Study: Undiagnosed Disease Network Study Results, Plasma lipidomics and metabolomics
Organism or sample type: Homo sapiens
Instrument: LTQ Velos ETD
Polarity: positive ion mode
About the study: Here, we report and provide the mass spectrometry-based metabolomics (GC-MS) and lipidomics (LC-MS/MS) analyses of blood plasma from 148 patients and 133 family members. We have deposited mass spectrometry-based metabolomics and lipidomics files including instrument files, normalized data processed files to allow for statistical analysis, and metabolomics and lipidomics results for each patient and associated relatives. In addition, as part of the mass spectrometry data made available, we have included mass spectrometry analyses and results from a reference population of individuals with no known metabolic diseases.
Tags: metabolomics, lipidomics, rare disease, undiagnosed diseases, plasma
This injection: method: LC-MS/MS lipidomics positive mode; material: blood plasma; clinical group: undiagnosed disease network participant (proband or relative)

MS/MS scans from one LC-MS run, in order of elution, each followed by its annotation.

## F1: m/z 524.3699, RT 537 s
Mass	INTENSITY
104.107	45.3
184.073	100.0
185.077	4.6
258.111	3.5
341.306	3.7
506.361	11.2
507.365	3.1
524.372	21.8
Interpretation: Level 3: LPC 18:0 | C26H54NO7P | [M+H]+.
Assigned peaks: 524.372: precursor; 506.361: C26H53NO6P+; 184.073: C5H15NO4P+; 104.107: C5H14NO+

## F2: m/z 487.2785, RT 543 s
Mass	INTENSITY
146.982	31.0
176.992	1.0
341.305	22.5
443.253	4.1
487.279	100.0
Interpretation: C23H45NaO7P+; most likely C23H45O7P as [M+Na]+. No structure assigned. Likely class: Glycerophospholipids.
Ranked candidates for C23H45O7P [M+Na]+: CCCCCCCCCCCCCCCCCC(=O)OCC(O)COP1(=O)OCCO1 (in silico) 19%; not listed 81%
Assigned peaks: 487.279: precursor; 443.253: C21H41NaO6P+; 341.305: C21H41O3+; 146.982: C2H5NaO4P+

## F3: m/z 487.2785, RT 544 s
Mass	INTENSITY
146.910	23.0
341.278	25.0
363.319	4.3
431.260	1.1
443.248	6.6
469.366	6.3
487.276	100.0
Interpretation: Not annotated.

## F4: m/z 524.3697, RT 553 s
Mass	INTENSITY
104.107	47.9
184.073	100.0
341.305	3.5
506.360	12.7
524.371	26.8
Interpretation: Level 3: LPC 18:0 | C26H54NO7P | [M+H]+.
Assigned peaks: 524.371: precursor; 506.360: C26H53NO6P+; 184.073: C5H15NO4P+; 104.107: C5H14NO+

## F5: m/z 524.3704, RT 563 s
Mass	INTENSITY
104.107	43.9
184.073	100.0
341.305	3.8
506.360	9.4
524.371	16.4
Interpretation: Fragments are those of a lysophosphatidylcholine. Mass fits LPC 18:0, C26H54NO7P, as [M+H]+. The spectrum gives chain length, not branching or attachment site.
Assigned peaks: 524.371: precursor; 506.360: C26H53NO6P+; 184.073: C5H15NO4P+; 104.107: C5H14NO+

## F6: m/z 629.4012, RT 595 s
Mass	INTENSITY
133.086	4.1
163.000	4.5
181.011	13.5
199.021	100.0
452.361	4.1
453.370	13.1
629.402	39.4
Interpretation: C35H58NaO8+; most likely C35H58O8 as [M+Na]+. No structure assigned.
Ranked candidates for C35H58O8 [M+Na]+: Cc1c(C)c2c(c(C)c1OC1OC(C(=O)O)C(O)C(O)C1O)CCC(C)(CCCC(C)CCCC(C)CCCC(C)C)O2 (in silico) 14%; not listed 86%
Assigned peaks: 629.402: precursor; 453.370: C29H50NaO2+; 199.021: C6H8NaO6+; 181.011: C6H6NaO5+; 163.000: C6H4NaO4+

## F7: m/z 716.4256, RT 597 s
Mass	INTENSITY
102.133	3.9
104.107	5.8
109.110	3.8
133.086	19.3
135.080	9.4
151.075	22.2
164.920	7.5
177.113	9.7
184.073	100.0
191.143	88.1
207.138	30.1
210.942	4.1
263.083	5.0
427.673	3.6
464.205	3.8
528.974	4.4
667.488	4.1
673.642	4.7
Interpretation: phosphatidylcholine; PC 32:9; C40H62NO8P; [M+H]+.
Assigned peaks: 263.083: C14H16O3P+; 207.138: C13H19O2+; 191.143: C13H19O+; 184.073: C5H15NO4P+; 151.075: C9H11O2+; 135.080: C9H11O+; 104.107: C5H14NO+

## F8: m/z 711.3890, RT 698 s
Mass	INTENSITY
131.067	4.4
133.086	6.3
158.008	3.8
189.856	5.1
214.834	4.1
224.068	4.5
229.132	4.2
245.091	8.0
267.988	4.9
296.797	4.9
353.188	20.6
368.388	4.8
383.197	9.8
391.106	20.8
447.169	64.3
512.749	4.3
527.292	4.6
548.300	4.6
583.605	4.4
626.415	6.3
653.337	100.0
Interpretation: No confident match or formula.

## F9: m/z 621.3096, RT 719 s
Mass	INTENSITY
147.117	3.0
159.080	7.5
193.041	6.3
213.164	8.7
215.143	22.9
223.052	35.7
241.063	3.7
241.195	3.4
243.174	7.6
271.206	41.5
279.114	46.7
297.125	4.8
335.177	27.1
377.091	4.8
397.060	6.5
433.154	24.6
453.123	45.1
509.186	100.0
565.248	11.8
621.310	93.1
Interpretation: C33H51O7P2+; most likely C33H50O7P2 as [M+H]+. No structure assigned. Likely class: Benzene and substituted derivatives.
Ranked candidates for C33H50O7P2 [M+H]+: CC(C)(C)c1ccc(OP2OCC3(CO2)COP(=O)(Oc2ccc(C(C)(C)C)cc2C(C)(C)C)OC3)c(C(C)(C)C)c1 30%; CC(C)(C)c1ccc(OP2(=O)OCC3(CO2)COP(=O)(c2ccc(C(C)(C)C)cc2C(C)(C)C)OC3)c(C(C)(C)C)c1 (in silico) 4%; not listed 66%
Assigned peaks: 621.310: precursor; 565.248: C29H43O7P2+; 509.186: C25H35O7P2+; 453.123: C21H27O7P2+; 433.154: C19H31O7P2+; 397.060: C17H19O7P2+; 377.091: C15H23O7P2+; 335.177: C19H28O3P+; 297.125: C15H22O4P+; 279.114: C15H20O3P+; 271.206: C19H27O+; 243.174: C17H23O+; 223.052: C11H12O3P+; 215.143: C15H19O+; 213.164: C16H21+; 159.080: C11H11O+

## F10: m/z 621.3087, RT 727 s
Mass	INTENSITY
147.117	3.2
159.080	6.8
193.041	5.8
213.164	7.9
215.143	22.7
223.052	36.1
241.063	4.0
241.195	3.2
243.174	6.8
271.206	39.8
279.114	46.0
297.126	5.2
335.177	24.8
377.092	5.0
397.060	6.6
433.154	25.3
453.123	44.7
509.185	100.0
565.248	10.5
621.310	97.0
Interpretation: C33H51O7P2+; most likely C33H50O7P2 as [M+H]+. No structure assigned. Likely class: Benzene and substituted derivatives.
Ranked candidates for C33H50O7P2 [M+H]+: CC(C)(C)c1ccc(OP2OCC3(CO2)COP(=O)(Oc2ccc(C(C)(C)C)cc2C(C)(C)C)OC3)c(C(C)(C)C)c1 30%; CC(C)(C)c1ccc(OP2(=O)OCC3(CO2)COP(=O)(c2ccc(C(C)(C)C)cc2C(C)(C)C)OC3)c(C(C)(C)C)c1 (in silico) 4%; not listed 66%
Assigned peaks: 621.310: precursor; 565.248: C29H43O7P2+; 509.185: C25H35O7P2+; 453.123: C21H27O7P2+; 433.154: C19H31O7P2+; 397.060: C17H19O7P2+; 377.092: C15H23O7P2+; 335.177: C19H28O3P+; 279.114: C15H20O3P+; 271.206: C19H27O+; 243.174: C17H23O+; 223.052: C11H12O3P+; 215.143: C15H19O+; 213.164: C16H21+; 159.080: C11H11O+

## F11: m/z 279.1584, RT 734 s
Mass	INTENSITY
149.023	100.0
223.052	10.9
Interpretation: C16H23O4+; most likely C16H22O4 as [M+H]+. No structure assigned. Likely class: Benzene and substituted derivatives.
Ranked candidates for C16H22O4 [M+H]+: Diisobutyl phthalate, CC(C)COC(=O)c1ccccc1C(=O)OCC(C)C 29%; Dibutyl phthalate, CCCCOC(=O)c1ccccc1C(=O)OCCCC 8%; Octyl hydrogen phthalate, CCCCCCCCOC(=O)c1ccccc1C(=O)O 6%; not listed 57%
Assigned peaks: 149.023: C8H5O3+

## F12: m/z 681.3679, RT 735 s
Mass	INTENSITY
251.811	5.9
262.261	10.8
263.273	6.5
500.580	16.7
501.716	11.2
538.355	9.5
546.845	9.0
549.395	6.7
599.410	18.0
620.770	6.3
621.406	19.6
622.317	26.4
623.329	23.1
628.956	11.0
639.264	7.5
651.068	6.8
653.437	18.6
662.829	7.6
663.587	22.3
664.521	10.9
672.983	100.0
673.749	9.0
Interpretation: Not annotated.

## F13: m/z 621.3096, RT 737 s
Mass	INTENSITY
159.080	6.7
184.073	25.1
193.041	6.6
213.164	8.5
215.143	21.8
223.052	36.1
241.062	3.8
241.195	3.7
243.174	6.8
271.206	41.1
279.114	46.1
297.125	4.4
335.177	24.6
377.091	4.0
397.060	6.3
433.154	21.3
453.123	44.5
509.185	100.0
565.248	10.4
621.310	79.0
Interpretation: C33H51O7P2+; most likely C33H50O7P2 as [M+H]+. No structure assigned. Likely class: Benzene and substituted derivatives.
Ranked candidates for C33H50O7P2 [M+H]+: CC(C)(C)c1ccc(OP2OCC3(CO2)COP(=O)(Oc2ccc(C(C)(C)C)cc2C(C)(C)C)OC3)c(C(C)(C)C)c1 30%; CC(C)(C)c1ccc(OP2(=O)OCC3(CO2)COP(=O)(c2ccc(C(C)(C)C)cc2C(C)(C)C)OC3)c(C(C)(C)C)c1 (in silico) 4%; not listed 66%
Assigned peaks: 621.310: precursor; 565.248: C29H43O7P2+; 509.185: C25H35O7P2+; 453.123: C21H27O7P2+; 433.154: C19H31O7P2+; 397.060: C17H19O7P2+; 335.177: C19H28O3P+; 297.125: C15H22O4P+; 279.114: C15H20O3P+; 271.206: C19H27O+; 243.174: C17H23O+; 223.052: C11H12O3P+; 215.143: C15H19O+; 213.164: C16H21+; 184.073: C9H12O4+•; 159.080: C11H11O+

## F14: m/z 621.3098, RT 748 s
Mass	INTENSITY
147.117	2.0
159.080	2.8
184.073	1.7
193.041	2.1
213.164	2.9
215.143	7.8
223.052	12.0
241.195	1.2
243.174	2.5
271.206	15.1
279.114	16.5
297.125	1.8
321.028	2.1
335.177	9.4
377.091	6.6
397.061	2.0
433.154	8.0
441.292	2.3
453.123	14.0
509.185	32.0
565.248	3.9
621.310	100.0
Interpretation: C33H51O7P2+; most likely C33H50O7P2 as [M+H]+. No structure assigned. Likely class: Benzene and substituted derivatives.
Ranked candidates for C33H50O7P2 [M+H]+: CC(C)(C)c1ccc(OP2OCC3(CO2)COP(=O)(Oc2ccc(C(C)(C)C)cc2C(C)(C)C)OC3)c(C(C)(C)C)c1 30%; CC(C)(C)c1ccc(OP2(=O)OCC3(CO2)COP(=O)(c2ccc(C(C)(C)C)cc2C(C)(C)C)OC3)c(C(C)(C)C)c1 (in silico) 4%; not listed 66%
Assigned peaks: 621.310: precursor; 565.248: C29H43O7P2+; 509.185: C25H35O7P2+; 453.123: C21H27O7P2+; 433.154: C19H31O7P2+; 397.061: C17H19O7P2+; 377.091: C15H23O7P2+; 335.177: C19H28O3P+; 321.028: C11H15O7P2+; 297.125: C15H22O4P+; 279.114: C15H20O3P+; 271.206: C19H27O+; 243.174: C17H23O+; 223.052: C11H12O3P+; 215.143: C15H19O+; 213.164: C16H21+; 159.080: C11H11O+; 147.117: C11H15+

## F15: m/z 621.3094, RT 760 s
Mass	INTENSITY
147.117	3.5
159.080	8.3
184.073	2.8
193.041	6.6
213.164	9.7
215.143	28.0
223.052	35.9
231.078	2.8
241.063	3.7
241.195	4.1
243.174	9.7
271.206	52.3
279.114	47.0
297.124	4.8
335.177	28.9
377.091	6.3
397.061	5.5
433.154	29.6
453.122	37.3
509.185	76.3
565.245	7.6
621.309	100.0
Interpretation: C33H51O7P2+; most likely C33H50O7P2 as [M+H]+. No structure assigned. Likely class: Benzene and substituted derivatives.
Ranked candidates for C33H50O7P2 [M+H]+: CC(C)(C)c1ccc(OP2OCC3(CO2)COP(=O)(Oc2ccc(C(C)(C)C)cc2C(C)(C)C)OC3)c(C(C)(C)C)c1 30%; CC(C)(C)c1ccc(OP2(=O)OCC3(CO2)COP(=O)(c2ccc(C(C)(C)C)cc2C(C)(C)C)OC3)c(C(C)(C)C)c1 (in silico) 4%; not listed 66%
Assigned peaks: 621.309: precursor; 565.245: C29H43O7P2+; 509.185: C25H35O7P2+; 453.122: C21H27O7P2+; 433.154: C19H31O7P2+; 397.061: C17H19O7P2+; 377.091: C15H23O7P2+; 335.177: C19H28O3P+; 297.124: C15H22O4P+; 279.114: C15H20O3P+; 271.206: C19H27O+; 243.174: C17H23O+; 241.195: C18H25+; 241.063: C11H14O4P+; 223.052: C11H12O3P+; 215.143: C15H19O+; 213.164: C16H21+; 159.080: C11H11O+; 147.117: C11H15+

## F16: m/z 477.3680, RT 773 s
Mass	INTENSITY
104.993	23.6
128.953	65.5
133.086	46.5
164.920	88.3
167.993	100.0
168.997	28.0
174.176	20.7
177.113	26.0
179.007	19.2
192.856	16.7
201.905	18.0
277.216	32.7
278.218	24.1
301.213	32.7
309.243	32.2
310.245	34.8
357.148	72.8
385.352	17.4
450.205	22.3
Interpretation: Unassigned.

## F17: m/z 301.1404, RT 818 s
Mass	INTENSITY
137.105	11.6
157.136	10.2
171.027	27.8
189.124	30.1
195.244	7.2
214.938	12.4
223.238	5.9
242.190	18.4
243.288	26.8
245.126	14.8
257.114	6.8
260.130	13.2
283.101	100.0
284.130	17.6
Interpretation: Unassigned.

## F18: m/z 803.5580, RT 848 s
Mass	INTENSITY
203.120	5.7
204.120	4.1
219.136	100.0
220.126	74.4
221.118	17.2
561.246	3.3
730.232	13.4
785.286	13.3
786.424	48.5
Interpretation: Unassigned.

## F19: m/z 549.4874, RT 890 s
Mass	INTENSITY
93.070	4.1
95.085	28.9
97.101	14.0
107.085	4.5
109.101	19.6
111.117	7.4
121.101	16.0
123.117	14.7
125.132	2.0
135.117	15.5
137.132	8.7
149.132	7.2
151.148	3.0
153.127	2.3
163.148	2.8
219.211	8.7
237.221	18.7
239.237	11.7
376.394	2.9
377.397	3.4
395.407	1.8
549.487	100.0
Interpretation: C35H65O4+; most likely C35H66O5 as [M+H-H2O]+. No structure assigned.
Assigned peaks: 549.487: precursor; 239.237: C16H31O+; 237.221: C16H29O+; 219.211: C16H27+; 163.148: C12H19+; 153.127: C10H17O+; 151.148: C11H19+; 149.132: C11H17+; 137.132: C10H17+; 135.117: C10H15+; 125.132: C9H17+; 123.117: C9H15+; 121.101: C9H13+; 111.117: C8H15+; 109.101: C8H13+; 107.085: C8H11+; 97.101: C7H13+; 95.085: C7H11+; 93.070: C7H9+

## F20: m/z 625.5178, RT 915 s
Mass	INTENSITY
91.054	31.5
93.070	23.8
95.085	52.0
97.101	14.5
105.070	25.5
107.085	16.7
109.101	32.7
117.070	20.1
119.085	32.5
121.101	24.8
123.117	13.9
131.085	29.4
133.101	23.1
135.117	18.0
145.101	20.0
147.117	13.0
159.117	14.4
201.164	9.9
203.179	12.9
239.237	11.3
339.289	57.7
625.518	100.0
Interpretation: C41H69O4+; most likely C41H70O5 as [M+H-H2O]+. No structure assigned. Likely class: Glycerolipids.
Assigned peaks: 625.518: precursor; 339.289: C21H39O3+; 239.237: C16H31O+; 203.179: C15H23+; 201.164: C15H21+; 159.117: C12H15+; 147.117: C11H15+; 145.101: C11H13+; 135.117: C10H15+; 133.101: C10H13+; 131.085: C10H11+; 123.117: C9H15+; 121.101: C9H13+; 119.085: C9H11+; 117.070: C9H9+; 109.101: C8H13+; 107.085: C8H11+; 105.070: C8H9+; 97.101: C7H13+; 95.085: C7H11+; 93.070: C7H9+; 91.054: C7H7+

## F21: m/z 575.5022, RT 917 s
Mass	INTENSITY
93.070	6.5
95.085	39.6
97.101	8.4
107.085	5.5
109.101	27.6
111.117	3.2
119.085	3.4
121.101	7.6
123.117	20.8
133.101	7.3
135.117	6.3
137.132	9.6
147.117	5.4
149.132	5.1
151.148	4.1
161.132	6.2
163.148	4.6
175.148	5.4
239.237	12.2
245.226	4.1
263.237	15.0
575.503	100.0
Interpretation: Ion formula C37H67O4+; adduct and structure open. Likely class: Glycerolipids.
Assigned peaks: 575.503: precursor; 263.237: C18H31O+; 245.226: C18H29+; 239.237: C16H31O+; 175.148: C13H19+; 163.148: C12H19+; 161.132: C12H17+; 151.148: C11H19+; 149.132: C11H17+; 147.117: C11H15+; 137.132: C10H17+; 135.117: C10H15+; 133.101: C10H13+; 123.117: C9H15+; 121.101: C9H13+; 119.085: C9H11+; 111.117: C8H15+; 109.101: C8H13+; 107.085: C8H11+; 97.101: C7H13+; 95.085: C7H11+; 93.070: C7H9+

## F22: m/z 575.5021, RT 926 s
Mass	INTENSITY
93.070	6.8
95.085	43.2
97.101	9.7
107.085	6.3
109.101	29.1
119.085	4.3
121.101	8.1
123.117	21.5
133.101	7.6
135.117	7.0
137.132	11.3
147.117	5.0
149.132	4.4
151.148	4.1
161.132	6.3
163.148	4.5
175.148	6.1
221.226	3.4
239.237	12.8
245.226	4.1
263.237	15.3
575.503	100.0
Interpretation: Ion formula C37H67O4+; adduct and structure open. Likely class: Glycerolipids.
Assigned peaks: 575.503: precursor; 263.237: C18H31O+; 245.226: C18H29+; 239.237: C16H31O+; 221.226: C16H29+; 175.148: C13H19+; 163.148: C12H19+; 161.132: C12H17+; 151.148: C11H19+; 149.132: C11H17+; 147.117: C11H15+; 137.132: C10H17+; 135.117: C10H15+; 133.101: C10H13+; 123.117: C9H15+; 121.101: C9H13+; 119.085: C9H11+; 109.101: C8H13+; 107.085: C8H11+; 97.101: C7H13+; 95.085: C7H11+; 93.070: C7H9+

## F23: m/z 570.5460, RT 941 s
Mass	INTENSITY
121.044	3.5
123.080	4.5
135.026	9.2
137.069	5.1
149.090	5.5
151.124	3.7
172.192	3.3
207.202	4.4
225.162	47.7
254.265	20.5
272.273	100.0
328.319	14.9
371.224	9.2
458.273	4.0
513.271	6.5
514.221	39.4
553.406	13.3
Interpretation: Not annotated.

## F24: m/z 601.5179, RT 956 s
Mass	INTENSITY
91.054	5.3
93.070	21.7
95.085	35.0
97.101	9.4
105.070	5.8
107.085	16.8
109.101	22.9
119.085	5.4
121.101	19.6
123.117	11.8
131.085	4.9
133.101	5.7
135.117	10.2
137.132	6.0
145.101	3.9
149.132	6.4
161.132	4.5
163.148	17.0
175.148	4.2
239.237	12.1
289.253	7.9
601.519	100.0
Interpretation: C39H69O4+; most likely C39H70O5 as [M+H-H2O]+. No structure assigned. Likely class: Glycerolipids.
Assigned peaks: 601.519: precursor; 289.253: C20H33O+; 239.237: C16H31O+; 175.148: C13H19+; 163.148: C12H19+; 161.132: C12H17+; 149.132: C11H17+; 145.101: C11H13+; 137.132: C10H17+; 135.117: C10H15+; 133.101: C10H13+; 131.085: C10H11+; 123.117: C9H15+; 121.101: C9H13+; 119.085: C9H11+; 109.101: C8H13+; 107.085: C8H11+; 105.070: C8H9+; 97.101: C7H13+; 95.085: C7H11+; 93.070: C7H9+; 91.054: C7H7+

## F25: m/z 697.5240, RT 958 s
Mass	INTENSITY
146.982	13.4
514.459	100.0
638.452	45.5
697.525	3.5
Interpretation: [M+Na]+ of SM 32:1;O2, C37H75N2O6P.
Assigned peaks: 697.525: precursor; 638.452: C34H66NNaO6P+; 146.982: C2H5NaO4P+
